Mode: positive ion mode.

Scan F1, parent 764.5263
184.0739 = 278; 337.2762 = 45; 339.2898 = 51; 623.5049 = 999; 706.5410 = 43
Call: The ion is C43H75NO8P+. Class: Glycerophospholipids. Confidence 0.99. RT = 360 s.
Peak formulas, by exact mass: m/z 184.0739 C5H15NO4P+ | m/z 337.2762 C21H37O3+ | m/z 339.2898 C21H39O3+ | m/z 623.5049 C41H67O4+

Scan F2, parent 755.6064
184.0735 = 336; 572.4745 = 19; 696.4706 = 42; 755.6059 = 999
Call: SM 38:3;O2, C43H83N2O6P, [M+H]+; sphingomyelin by its class-specific fragments. RT = 367 s.
Peak formulas, by exact mass: m/z 184.0735 C5H15NO4P+ | m/z 755.6059 C43H84N2O6P+ (precursor)

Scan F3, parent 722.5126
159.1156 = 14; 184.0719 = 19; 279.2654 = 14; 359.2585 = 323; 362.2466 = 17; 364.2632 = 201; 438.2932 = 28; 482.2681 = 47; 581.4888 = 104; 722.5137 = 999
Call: The ion is C41H73NO7P+. Class: Glycerophospholipids. Confidence 1.00. RT = 377 s.
Peak formulas, by exact mass: m/z 359.2585 C23H35O3+ | m/z 482.2681 C25H41NO6P+ | m/z 722.5137 C41H73NO7P+ (precursor)

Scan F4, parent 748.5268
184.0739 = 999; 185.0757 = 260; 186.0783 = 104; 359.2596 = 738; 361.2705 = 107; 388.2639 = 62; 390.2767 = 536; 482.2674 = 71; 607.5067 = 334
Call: The ion is C43H75NO7P+. Class: Glycerophospholipids. Confidence 1.00. RT = 380 s.
Peak formulas, by exact mass: m/z 184.0739 C5H15NO4P+ | m/z 359.2596 C23H35O3+ | m/z 390.2767 C20H41NO4P+ | m/z 482.2674 C25H41NO6P+

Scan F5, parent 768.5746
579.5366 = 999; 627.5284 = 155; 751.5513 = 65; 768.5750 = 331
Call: Fragments are those of a phosphatidylglycerol (or its isomer BMP). Mass fits PG 34:0, C40H79O10P, as [M+NH4]+. RT = 383 s.
Peak formulas, by exact mass: m/z 579.5366 C37H71O4+ | m/z 751.5513 C40H80O10P+ | m/z 768.5750 C40H83NO10P+ (precursor)

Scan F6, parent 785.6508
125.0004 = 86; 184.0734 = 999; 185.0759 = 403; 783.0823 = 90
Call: sphingomyelin; SM 40:2;O2; C45H89N2O6P; [M+H]+. RT = 386 s.
Peak formulas, by exact mass: m/z 125.0004 C2H6O4P+ | m/z 184.0734 C5H15NO4P+

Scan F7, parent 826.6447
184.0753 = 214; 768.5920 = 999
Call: Unknown. RT = 396 s

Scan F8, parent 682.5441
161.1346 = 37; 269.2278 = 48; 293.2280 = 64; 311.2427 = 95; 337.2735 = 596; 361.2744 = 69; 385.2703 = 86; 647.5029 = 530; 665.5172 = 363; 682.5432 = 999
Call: Ion formula probably C43H72NO5+. RT = 426 s.
Peak formulas, by exact mass: m/z 269.2278 C20H29+ | m/z 293.2280 C22H29+ | m/z 337.2735 C21H37O3+ | m/z 361.2744 C23H37O3+ | m/z 647.5029 C43H67O4+ | m/z 665.5172 C43H69O5+ | m/z 682.5432 C43H72NO5+ (precursor)

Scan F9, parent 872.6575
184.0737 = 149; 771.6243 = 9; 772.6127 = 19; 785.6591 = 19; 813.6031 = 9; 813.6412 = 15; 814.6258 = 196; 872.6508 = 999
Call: ether phosphatidylcholine; PC O-44:8; C52H90NO7P; [M+H]+. RT = 427 s.
Peak formulas, by exact mass: m/z 184.0737 C5H15NO4P+ | m/z 785.6591 C50H90O4P+ | m/z 814.6258 C50H87O6P+• | m/z 872.6508 C52H91NO7P+ (precursor)

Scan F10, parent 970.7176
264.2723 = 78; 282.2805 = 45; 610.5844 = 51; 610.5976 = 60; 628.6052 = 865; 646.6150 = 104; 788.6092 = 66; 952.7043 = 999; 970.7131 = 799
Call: Level 3: C54H99NO13 | [M+H]+ | Hex2Cer 42:3;O2 or isomer. Class: dihexosylceramide. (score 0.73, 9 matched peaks). RT = 435 s.
Peak formulas, by exact mass: m/z 610.5976 C42H76NO+ | m/z 646.6150 C42H80NO3+ | m/z 970.7131 C54H100NO13+ (precursor)

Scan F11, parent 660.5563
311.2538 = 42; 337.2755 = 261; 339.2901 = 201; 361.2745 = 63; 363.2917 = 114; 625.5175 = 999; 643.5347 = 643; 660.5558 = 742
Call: Level 3: DG 38:5 | C41H70O5 | [M+NH4]+. RT = 449 s.
Peak formulas, by exact mass: m/z 337.2755 C21H37O3+ | m/z 339.2901 C21H39O3+ | m/z 361.2745 C23H37O3+ | m/z 363.2917 C23H39O3+ | m/z 625.5175 C41H69O4+ | m/z 643.5347 C41H71O5+ | m/z 660.5558 C41H74NO5+ (precursor)

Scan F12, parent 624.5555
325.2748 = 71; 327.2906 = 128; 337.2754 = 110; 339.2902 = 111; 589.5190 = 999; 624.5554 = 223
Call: Likely formula C38H70O5 ([M+NH4]+, ion C38H74NO5+). Class: Glycerolipids. Confidence 0.98. RT = 469 s.
Peak formulas, by exact mass: m/z 325.2748 C20H37O3+ | m/z 327.2906 C20H39O3+ | m/z 337.2754 C21H37O3+ | m/z 339.2902 C21H39O3+ | m/z 589.5190 C38H69O4+ | m/z 624.5554 C38H74NO5+ (precursor)

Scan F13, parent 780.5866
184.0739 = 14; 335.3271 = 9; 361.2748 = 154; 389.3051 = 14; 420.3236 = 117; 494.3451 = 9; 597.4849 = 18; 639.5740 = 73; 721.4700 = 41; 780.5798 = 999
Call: The ion is best explained as C45H83NO7P+. RT = 469 s.
Peak formulas, by exact mass: m/z 184.0739 C5H15NO4P+ | m/z 361.2748 C23H37O3+ | m/z 389.3051 C25H41O3+ | m/z 420.3236 C22H47NO4P+ | m/z 597.4849 C32H70O7P+ | m/z 639.5740 C43H75O3+

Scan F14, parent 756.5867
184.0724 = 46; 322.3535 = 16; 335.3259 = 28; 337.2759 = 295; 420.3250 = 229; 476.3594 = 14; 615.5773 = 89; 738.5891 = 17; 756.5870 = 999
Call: The ion is C43H83NO7P+. Class: Glycerophospholipids. Confidence 1.00. RT = 472 s.
Peak formulas, by exact mass: m/z 184.0724 C9H12O4+• | m/z 337.2759 C21H37O3+ | m/z 420.3250 C22H47NO4P+ | m/z 756.5870 C43H83NO7P+ (precursor)

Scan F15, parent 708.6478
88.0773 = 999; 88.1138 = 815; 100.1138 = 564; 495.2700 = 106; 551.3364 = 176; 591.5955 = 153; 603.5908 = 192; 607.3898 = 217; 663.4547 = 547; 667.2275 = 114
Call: Not annotated. RT = 486 s

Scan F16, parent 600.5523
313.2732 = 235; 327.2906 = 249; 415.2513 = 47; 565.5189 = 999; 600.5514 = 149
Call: Ion formula probably C36H74NO5+. RT = 487 s.
Peak formulas, by exact mass: m/z 313.2732 C19H37O3+ | m/z 327.2906 C20H39O3+ | m/z 565.5189 C36H69O4+ | m/z 600.5514 C36H74NO5+ (precursor)

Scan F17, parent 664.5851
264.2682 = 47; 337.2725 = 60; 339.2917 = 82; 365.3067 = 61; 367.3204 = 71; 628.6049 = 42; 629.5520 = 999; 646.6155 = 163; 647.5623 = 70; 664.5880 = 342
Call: Ion formula probably C41H78NO5+. RT = 490 s.
Peak formulas, by exact mass: m/z 264.2682 C18H34N+ | m/z 337.2725 C21H37O3+ | m/z 339.2917 C21H39O3+ | m/z 365.3067 C23H41O3+ | m/z 367.3204 C23H43O3+ | m/z 629.5520 C41H73O4+ | m/z 647.5623 C41H75O5+ | m/z 664.5880 C41H78NO5+ (precursor)

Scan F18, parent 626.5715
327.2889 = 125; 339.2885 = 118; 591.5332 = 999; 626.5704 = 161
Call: Likely formula C38H72O5 ([M+NH4]+, ion C38H76NO5+). Class: Glycerolipids. Confidence 0.99. RT = 492 s.
Peak formulas, by exact mass: m/z 327.2889 C20H39O3+ | m/z 339.2885 C21H39O3+ | m/z 591.5332 C38H71O4+ | m/z 626.5704 C38H76NO5+ (precursor)

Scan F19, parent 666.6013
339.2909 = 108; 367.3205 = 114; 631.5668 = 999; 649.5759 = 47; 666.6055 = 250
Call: Likely formula C41H76O5 ([M+NH4]+, ion C41H80NO5+). Class: Glycerolipids. Confidence 0.99. RT = 510 s.
Peak formulas, by exact mass: m/z 339.2909 C21H39O3+ | m/z 367.3205 C23H43O3+ | m/z 631.5668 C41H75O4+ | m/z 649.5759 C41H77O5+ | m/z 666.6055 C41H80NO5+ (precursor)

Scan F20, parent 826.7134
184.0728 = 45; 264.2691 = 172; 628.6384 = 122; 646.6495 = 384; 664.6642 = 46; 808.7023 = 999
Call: Likely formula C49H95NO8 ([M+H]+, ion C49H96NO8+). Class: Sphingolipids. Confidence 0.99. RT = 513 s.
Peak formulas, by exact mass: m/z 264.2691 C18H34N+ | m/z 628.6384 C43H82NO+ | m/z 646.6495 C43H84NO2+ | m/z 664.6642 C43H86NO3+ | m/z 808.7023 C49H94NO7+

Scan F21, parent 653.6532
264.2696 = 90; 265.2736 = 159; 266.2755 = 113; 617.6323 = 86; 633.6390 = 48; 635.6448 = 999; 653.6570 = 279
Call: Ion formula probably C41H85N2O3+. This ion alone may not settle the call. Confidence 0.56. RT = 533 s.
Peak formulas, by exact mass: m/z 264.2696 C18H34N+ | m/z 617.6323 C41H81N2O+ | m/z 635.6448 C41H83N2O2+ | m/z 653.6570 C41H85N2O3+ (precursor)

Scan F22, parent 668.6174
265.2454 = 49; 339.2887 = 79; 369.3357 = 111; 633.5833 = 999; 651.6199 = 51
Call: Likely formula C41H78O5 ([M+NH4]+, ion C41H82NO5+). Class: Glycerolipids. Confidence 0.99. RT = 535 s.
Peak formulas, by exact mass: m/z 339.2887 C21H39O3+ | m/z 369.3357 C23H45O3+ | m/z 633.5833 C41H77O4+

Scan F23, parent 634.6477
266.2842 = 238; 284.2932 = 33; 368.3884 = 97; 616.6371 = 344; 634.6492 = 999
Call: The ion is C42H84NO2+. Confidence 1.00. RT = 538 s.
Peak formulas, by exact mass: m/z 266.2842 C18H36N+ | m/z 368.3884 C24H50NO+ | m/z 616.6371 C42H82NO+ | m/z 634.6492 C42H84NO2+ (precursor)

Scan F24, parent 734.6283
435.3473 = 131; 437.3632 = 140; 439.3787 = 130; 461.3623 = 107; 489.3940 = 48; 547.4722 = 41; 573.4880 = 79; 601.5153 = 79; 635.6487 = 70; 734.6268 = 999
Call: The ion is C45H84NO6+. Class: Glycerolipids. Confidence 0.93. RT = 538 s.
Peak formulas, by exact mass: m/z 435.3473 C27H47O4+ | m/z 437.3632 C27H49O4+ | m/z 439.3787 C27H51O4+ | m/z 461.3623 C29H49O4+ | m/z 489.3940 C31H53O4+ | m/z 547.4722 C35H63O4+ | m/z 573.4880 C37H65O4+ | m/z 734.6268 C45H84NO6+ (precursor)

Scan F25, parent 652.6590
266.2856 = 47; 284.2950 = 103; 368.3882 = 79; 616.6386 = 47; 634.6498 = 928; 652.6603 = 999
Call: Cer 42:0;O2, C42H85NO3, [M+H]+ (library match). Class: ceramide. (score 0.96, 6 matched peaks). RT = 540 s.
Peak formulas, by exact mass: m/z 266.2856 C18H36N+ | m/z 284.2950 C18H38NO+ | m/z 368.3882 C24H50NO+ | m/z 616.6386 C42H82NO+ | m/z 634.6498 C42H84NO2+ | m/z 652.6603 C42H86NO3+ (precursor)

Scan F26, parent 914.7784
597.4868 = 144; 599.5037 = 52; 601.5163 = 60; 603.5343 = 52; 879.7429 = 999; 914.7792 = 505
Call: Likely formula C57H100O7 ([M+NH4]+, ion C57H104NO7+). Class: Glycerolipids. Confidence 0.98. RT = 546 s.
Peak formulas, by exact mass: m/z 597.4868 C39H65O4+ | m/z 599.5037 C39H67O4+ | m/z 603.5343 C39H71O4+ | m/z 879.7429 C57H99O6+ | m/z 914.7792 C57H104NO7+ (precursor)

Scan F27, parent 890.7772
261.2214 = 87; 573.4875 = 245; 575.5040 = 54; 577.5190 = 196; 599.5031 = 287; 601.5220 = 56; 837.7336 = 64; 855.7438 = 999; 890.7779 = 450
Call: Likely formula C55H100O7 ([M+NH4]+, ion C55H104NO7+). Class: Glycerolipids. Confidence 0.99. RT = 552 s.
Peak formulas, by exact mass: m/z 261.2214 C18H29O+ | m/z 573.4875 C37H65O4+ | m/z 575.5040 C37H67O4+ | m/z 577.5190 C37H69O4+ | m/z 601.5220 C39H69O4+ | m/z 837.7336 C55H97O5+ | m/z 855.7438 C55H99O6+ | m/z 890.7779 C55H104NO7+ (precursor)

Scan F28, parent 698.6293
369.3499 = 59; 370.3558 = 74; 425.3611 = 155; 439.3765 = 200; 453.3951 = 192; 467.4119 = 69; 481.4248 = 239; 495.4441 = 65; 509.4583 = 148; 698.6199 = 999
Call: [M+NH4]+ of TG 39:0, C42H80O6 (rule-based lipid annotation). RT = 554 s.
Peak formulas, by exact mass: m/z 425.3611 C26H49O4+ | m/z 439.3765 C27H51O4+ | m/z 453.3951 C28H53O4+ | m/z 467.4119 C29H55O4+ | m/z 481.4248 C30H57O4+ | m/z 495.4441 C31H59O4+ | m/z 509.4583 C32H61O4+

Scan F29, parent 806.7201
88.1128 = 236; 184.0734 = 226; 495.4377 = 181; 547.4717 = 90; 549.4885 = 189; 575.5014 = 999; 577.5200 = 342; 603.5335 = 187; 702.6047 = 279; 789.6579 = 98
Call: The ion is C50H96NO6+. Class: Glycerolipids. Confidence 0.98. RT = 554 s.
Peak formulas, by exact mass: m/z 184.0734 C9H12O4+• | m/z 547.4717 C35H63O4+ | m/z 549.4885 C35H65O4+ | m/z 575.5014 C37H67O4+ | m/z 577.5200 C37H69O4+ | m/z 603.5335 C39H71O4+

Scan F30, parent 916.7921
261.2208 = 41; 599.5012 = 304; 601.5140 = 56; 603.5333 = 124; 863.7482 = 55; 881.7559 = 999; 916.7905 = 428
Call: Ion formula probably C57H106NO7+. RT = 555 s.
Peak formulas, by exact mass: m/z 261.2208 C18H29O+ | m/z 599.5012 C39H67O4+ | m/z 603.5333 C39H71O4+ | m/z 863.7482 C57H99O5+ | m/z 881.7559 C57H101O6+ | m/z 916.7905 C57H106NO7+ (precursor)

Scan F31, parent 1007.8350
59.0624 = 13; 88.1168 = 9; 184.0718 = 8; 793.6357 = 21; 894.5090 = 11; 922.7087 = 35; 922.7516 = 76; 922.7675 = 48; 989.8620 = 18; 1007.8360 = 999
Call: No confident match or formula. RT = 563 s

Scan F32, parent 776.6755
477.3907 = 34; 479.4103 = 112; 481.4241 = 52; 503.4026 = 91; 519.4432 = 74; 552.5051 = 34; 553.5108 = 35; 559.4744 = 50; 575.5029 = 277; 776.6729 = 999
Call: [M+NH4]+ of TG 45:3, C48H86O6 (rule-based lipid annotation). RT = 569 s.
Peak formulas, by exact mass: m/z 479.4103 C30H55O4+ | m/z 481.4241 C30H57O4+ | m/z 519.4432 C33H59O4+ | m/z 559.4744 C36H63O4+ | m/z 575.5029 C37H67O4+ | m/z 776.6729 C48H90NO6+ (precursor)

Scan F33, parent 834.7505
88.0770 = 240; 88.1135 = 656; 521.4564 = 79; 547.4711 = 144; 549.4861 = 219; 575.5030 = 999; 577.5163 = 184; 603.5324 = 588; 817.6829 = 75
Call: The ion is C52H100NO6+. Class: Glycerolipids. Confidence 0.92. RT = 572 s.
Peak formulas, by exact mass: m/z 521.4564 C33H61O4+ | m/z 547.4711 C35H63O4+ | m/z 549.4861 C35H65O4+ | m/z 575.5030 C37H67O4+ | m/z 603.5324 C39H71O4+

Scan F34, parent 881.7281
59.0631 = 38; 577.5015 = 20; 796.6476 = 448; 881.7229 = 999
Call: Unassigned. RT = 574 s

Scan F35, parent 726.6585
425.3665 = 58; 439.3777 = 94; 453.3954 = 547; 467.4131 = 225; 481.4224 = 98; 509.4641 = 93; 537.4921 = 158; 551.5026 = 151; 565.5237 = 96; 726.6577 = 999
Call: Lipid: TG 41:0 (C44H84O6, [M+NH4]+). RT = 576 s.
Peak formulas, by exact mass: m/z 425.3665 C26H49O4+ | m/z 439.3777 C27H51O4+ | m/z 453.3954 C28H53O4+ | m/z 467.4131 C29H55O4+ | m/z 537.4921 C34H65O4+ | m/z 551.5026 C35H67O4+ | m/z 565.5237 C36H69O4+ | m/z 726.6577 C44H88NO6+ (precursor)

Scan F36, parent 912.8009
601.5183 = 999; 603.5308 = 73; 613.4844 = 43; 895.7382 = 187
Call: Likely formula C58H102O6 ([M+NH4]+, ion C58H106NO6+). Class: Glycerolipids. Confidence 0.98. RT = 584 s.
Peak formulas, by exact mass: m/z 601.5183 C39H69O4+ | m/z 613.4844 C39H65O5+

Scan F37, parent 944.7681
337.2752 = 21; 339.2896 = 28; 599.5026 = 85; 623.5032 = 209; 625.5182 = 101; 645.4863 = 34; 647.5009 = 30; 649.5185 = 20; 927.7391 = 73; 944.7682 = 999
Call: The ion is C61H102NO6+. Class: Glycerolipids. Confidence 1.00. RT = 595 s.
Peak formulas, by exact mass: m/z 337.2752 C21H37O3+ | m/z 339.2896 C21H39O3+ | m/z 599.5026 C39H67O4+ | m/z 623.5032 C41H67O4+ | m/z 625.5182 C41H69O4+ | m/z 645.4863 C43H65O4+ | m/z 647.5009 C43H67O4+ | m/z 649.5185 C43H69O4+ | m/z 944.7682 C61H102NO6+ (precursor)

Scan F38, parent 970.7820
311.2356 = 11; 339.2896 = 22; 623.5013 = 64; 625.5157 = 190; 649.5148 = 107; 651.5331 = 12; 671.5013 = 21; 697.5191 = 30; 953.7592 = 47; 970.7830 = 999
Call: [M+NH4]+ of TG 60:11, C63H100O6 (rule-based lipid annotation). RT = 601 s.
Peak formulas, by exact mass: m/z 339.2896 C21H39O3+ | m/z 623.5013 C41H67O4+ | m/z 651.5331 C43H71O4+ | m/z 671.5013 C45H67O4+ | m/z 697.5191 C47H69O4+ | m/z 953.7592 C63H101O6+ | m/z 970.7830 C63H104NO6+ (precursor)

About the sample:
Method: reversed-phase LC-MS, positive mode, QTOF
Run type: pooled QC
Title: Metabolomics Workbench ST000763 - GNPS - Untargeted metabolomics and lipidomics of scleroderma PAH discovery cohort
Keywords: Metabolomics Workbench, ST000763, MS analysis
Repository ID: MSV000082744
